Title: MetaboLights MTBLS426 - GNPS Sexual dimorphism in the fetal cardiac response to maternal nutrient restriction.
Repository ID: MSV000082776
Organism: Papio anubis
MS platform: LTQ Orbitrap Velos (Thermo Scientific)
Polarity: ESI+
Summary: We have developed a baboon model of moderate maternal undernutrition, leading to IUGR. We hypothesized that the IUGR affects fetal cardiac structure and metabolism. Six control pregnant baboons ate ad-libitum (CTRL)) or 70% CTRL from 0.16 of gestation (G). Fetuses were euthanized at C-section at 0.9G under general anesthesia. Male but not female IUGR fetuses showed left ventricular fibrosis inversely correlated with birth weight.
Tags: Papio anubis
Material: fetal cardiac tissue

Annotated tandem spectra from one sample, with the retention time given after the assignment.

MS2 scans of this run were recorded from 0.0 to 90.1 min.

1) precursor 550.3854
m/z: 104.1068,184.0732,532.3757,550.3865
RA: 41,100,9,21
annotation: C5H14NO+,C5H15NO4P+,C28H55NO6P+,C28H57NO7P+ precursor
Assignment: lysophosphatidylcholine; LPC 20:1; C28H56NO7P; [M+H]+. The chain is known only by its carbons and double bonds. Eluted at 1472 s.

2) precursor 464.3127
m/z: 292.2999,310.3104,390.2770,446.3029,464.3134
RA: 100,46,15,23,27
annotation: C20H38N+,C20H40NO+,C20H41NO4P+,C23H45NO5P+,C23H47NO6P+ precursor
Assignment: [M+H]+ of LPE O-18:2, C23H46NO6P. Eluted at 1333 s.

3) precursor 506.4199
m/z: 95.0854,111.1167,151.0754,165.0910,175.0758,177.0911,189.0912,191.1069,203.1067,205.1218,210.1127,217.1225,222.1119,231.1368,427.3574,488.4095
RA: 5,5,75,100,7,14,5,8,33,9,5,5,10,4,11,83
annotation: C7H11+,C8H15+,C9H11O2+,C10H13O2+,C11H11O2+,C11H13O2+,C12H13O2+,C12H15O2+,C13H15O2+,C13H17O2+,C11H16NO3+,C14H17O2+,C12H16NO3+,C15H19O2+,C29H47O2+,C31H54NO3+
Assignment: Ion formula probably C31H56NO4+. Eluted at 1926 s.

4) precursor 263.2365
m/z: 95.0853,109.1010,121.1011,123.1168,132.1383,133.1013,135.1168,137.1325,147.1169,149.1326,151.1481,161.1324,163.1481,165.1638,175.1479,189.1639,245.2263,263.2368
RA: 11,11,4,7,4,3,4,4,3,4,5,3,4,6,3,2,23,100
annotation: C7H11+,C8H13+,C9H13+,C9H15+,-,C10H13+,C10H15+,C10H17+,C11H15+,C11H17+,C11H19+,C12H17+,C12H19+,C12H21+,C13H19+,C14H21+,C18H29+,C18H31O+ precursor
Assignment: Composition C18H31O+; not identified further. May be an in-source fragment. Eluted at 1300 s.

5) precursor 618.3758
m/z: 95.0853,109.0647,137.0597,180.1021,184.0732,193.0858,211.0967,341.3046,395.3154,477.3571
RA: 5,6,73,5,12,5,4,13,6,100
annotation: C7H11+,C7H9O+,C8H9O2+,C10H14NO2+,C5H15NO4P+,C11H13O3+,C11H15O4+,C21H41O3+,C24H43O4+,C29H49O5+
Assignment: Composition C31H57NO9P+; not identified further. Class: Glycerophospholipids. Eluted at 1415 s.

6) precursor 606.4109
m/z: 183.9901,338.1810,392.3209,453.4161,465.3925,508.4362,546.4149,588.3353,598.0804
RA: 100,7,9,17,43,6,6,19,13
annotation: -,-,-,-,C29H53O4+,C31H58NO4+,-,-,-
Assignment: Lipid: PE 26:1 (C31H60NO8P, [M+H]+). Eluted at 1567 s.

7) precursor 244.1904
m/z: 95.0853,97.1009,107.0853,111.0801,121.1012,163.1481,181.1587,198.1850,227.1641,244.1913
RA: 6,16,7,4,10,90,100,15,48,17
annotation: C7H11+,C7H13+,C8H11+,C7H11O+,C9H13+,C12H19+,C12H21O+,C12H24NO+,C13H23O3+,C13H26NO3+ precursor
Assignment: Composition C13H26NO3+; not identified further. Eluted at 1662 s.

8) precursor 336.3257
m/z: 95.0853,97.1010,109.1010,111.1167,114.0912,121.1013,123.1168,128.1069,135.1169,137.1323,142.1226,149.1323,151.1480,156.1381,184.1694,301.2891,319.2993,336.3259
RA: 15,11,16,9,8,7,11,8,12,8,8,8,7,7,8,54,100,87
annotation: C7H11+,C7H13+,C8H13+,C8H15+,C6H12NO+,C9H13+,C9H15+,C7H14NO+,C10H15+,C10H17+,C8H16NO+,C11H17+,C11H19+,C9H18NO+,C11H22NO+,C22H37+,C22H39O+,C22H42NO+ precursor
Assignment: Composition C22H42NO+; not identified further. Eluted at 1894 s.

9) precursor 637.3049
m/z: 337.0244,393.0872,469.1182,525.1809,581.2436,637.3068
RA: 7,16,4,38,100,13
annotation: C7H13O15+,C11H21O15+,C17H25O15+,C21H33O15+,C25H41O15+,C29H49O15+ precursor
Assignment: C29H49O15+ fits the precursor and fragments; [M+H]+ of C29H48O15. Structure not assigned. Eluted at 1361 s.

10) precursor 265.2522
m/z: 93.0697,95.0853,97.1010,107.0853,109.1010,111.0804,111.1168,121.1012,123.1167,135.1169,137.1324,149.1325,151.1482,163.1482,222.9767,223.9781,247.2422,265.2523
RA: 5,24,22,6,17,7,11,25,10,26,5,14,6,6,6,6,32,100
annotation: C7H9+,C7H11+,C7H13+,C8H11+,C8H13+,C7H11O+,C8H15+,C9H13+,C9H15+,C10H15+,C10H17+,C11H17+,C11H19+,C12H19+,-,-,C18H31+,C18H33O+ precursor
Assignment: Composition C18H33O+; not identified further. Eluted at 1497 s.

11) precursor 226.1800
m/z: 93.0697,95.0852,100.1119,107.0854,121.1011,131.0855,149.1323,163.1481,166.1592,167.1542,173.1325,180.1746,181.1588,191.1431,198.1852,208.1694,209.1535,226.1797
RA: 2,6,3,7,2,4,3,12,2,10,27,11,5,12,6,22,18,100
annotation: C7H9+,C7H11+,C6H14N+,C8H11+,C9H13+,C10H11+,C11H17+,C12H19+,C11H20N+,-,C13H17+,C12H22N+,C12H21O+,C13H19O+,C12H24NO+,C13H22NO+,C13H21O2+,C13H24NO2+ precursor
Assignment: Composition C13H24NO2+; not identified further. Eluted at 1666 s.

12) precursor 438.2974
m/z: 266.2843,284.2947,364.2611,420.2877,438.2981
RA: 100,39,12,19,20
annotation: C18H36N+,C18H38NO+,C18H39NO4P+,C21H43NO5P+,C21H45NO6P+ precursor
Assignment: Lipid LPE O-16:1 (C21H44NO6P, [M+H]+), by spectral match. Double-bond position and branching are not determined. Eluted at 1318 s.

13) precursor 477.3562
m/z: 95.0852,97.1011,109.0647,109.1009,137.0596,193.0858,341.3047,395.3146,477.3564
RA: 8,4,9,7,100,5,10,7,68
annotation: C7H11+,C7H13+,C7H9O+,C8H13+,C8H9O2+,C11H13O3+,C21H41O3+,C24H43O4+,C29H49O5+ precursor
Assignment: Precursor ion composition C29H49O5+; no structure assigned. Eluted at 1420 s.

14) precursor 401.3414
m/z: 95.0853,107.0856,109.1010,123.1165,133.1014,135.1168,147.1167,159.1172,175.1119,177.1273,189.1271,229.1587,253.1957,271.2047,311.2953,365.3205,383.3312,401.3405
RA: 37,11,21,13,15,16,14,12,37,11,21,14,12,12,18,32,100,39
annotation: C7H11+,C8H11+,C8H13+,C9H15+,C10H13+,C10H15+,C11H15+,C12H15+,C12H15O+,C12H17O+,C13H17O+,C16H21O+,-,C19H27O+,C20H39O2+,C27H41+,C27H43O+,C27H45O2+ precursor
Assignment: Composition C27H45O2+; not identified further. Eluted at 2068 s.

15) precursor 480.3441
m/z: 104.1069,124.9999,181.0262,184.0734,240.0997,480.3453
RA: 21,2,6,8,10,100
annotation: C5H14NO+,C2H6O4P+,C5H10O5P+,C5H15NO4P+,C8H19NO5P+,C24H51NO6P+ precursor
Assignment: Lipid LPC O-16:1 (C24H50NO6P, [M+H]+), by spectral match. The chain is known only by its carbons and double bonds. Eluted at 1292 s.

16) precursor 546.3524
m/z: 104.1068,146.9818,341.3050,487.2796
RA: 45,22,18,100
annotation: C5H14NO+,C2H5NaO4P+,C21H41O3+,C23H45NaO7P+
Assignment: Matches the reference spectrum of LPC 18:0: C26H54NO7P, ion [M+Na]+. Eluted at 1428 s.

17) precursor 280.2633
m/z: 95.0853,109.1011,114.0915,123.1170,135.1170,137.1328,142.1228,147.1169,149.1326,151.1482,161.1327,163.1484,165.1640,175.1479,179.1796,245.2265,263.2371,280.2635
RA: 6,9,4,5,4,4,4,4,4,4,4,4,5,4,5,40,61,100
annotation: C7H11+,C8H13+,C6H12NO+,C9H15+,C10H15+,C10H17+,C8H16NO+,C11H15+,C11H17+,C11H19+,-,C12H19+,C12H21+,-,C13H23+,C18H29+,C18H31O+,C18H34NO+ precursor
Assignment: Composition C18H34NO+; not identified further. Eluted at 1268 s.

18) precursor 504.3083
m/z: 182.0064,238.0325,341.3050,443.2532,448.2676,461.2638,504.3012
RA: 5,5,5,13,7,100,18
annotation: -,-,C21H41O3+,C21H41NaO6P+,-,C21H43NaO7P+,C23H48NNaO7P+ precursor
Assignment: [M+Na]+ of LPE 18:0, C23H48NO7P. Eluted at 1451 s.

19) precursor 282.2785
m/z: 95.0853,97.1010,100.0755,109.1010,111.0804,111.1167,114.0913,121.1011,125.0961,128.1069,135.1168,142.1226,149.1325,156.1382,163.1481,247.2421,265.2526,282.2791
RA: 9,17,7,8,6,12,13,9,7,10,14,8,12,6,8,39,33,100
annotation: C7H11+,C7H13+,C5H10NO+,C8H13+,C7H11O+,C8H15+,C6H12NO+,C9H13+,C8H13O+,C7H14NO+,C10H15+,C8H16NO+,C11H17+,C9H18NO+,-,C18H31+,C18H33O+,C18H36NO+ precursor
Assignment: FA 18:1 amide, C18H35NO, [M+H]+ (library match). Eluted at 1458 s.

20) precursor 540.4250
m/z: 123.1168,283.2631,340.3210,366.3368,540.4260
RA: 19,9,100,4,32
annotation: C9H15+,C18H35O2+,C21H42NO2+,C23H44NO2+,C31H58NO6+ precursor
Assignment: Composition C31H58NO6+; not identified further. Class: Fatty Acyls. Eluted at 2028 s.

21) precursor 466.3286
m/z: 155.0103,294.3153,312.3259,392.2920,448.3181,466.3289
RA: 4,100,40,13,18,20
annotation: C3H8O5P+,C20H40N+,C20H42NO+,C20H43NO4P+,C23H47NO5P+,C23H49NO6P+ precursor
Assignment: Ion C23H49NO6P+, likely [M+H]+ of C23H48NO6P; structure open. Class: Glycerophospholipids. Eluted at 1633 s.
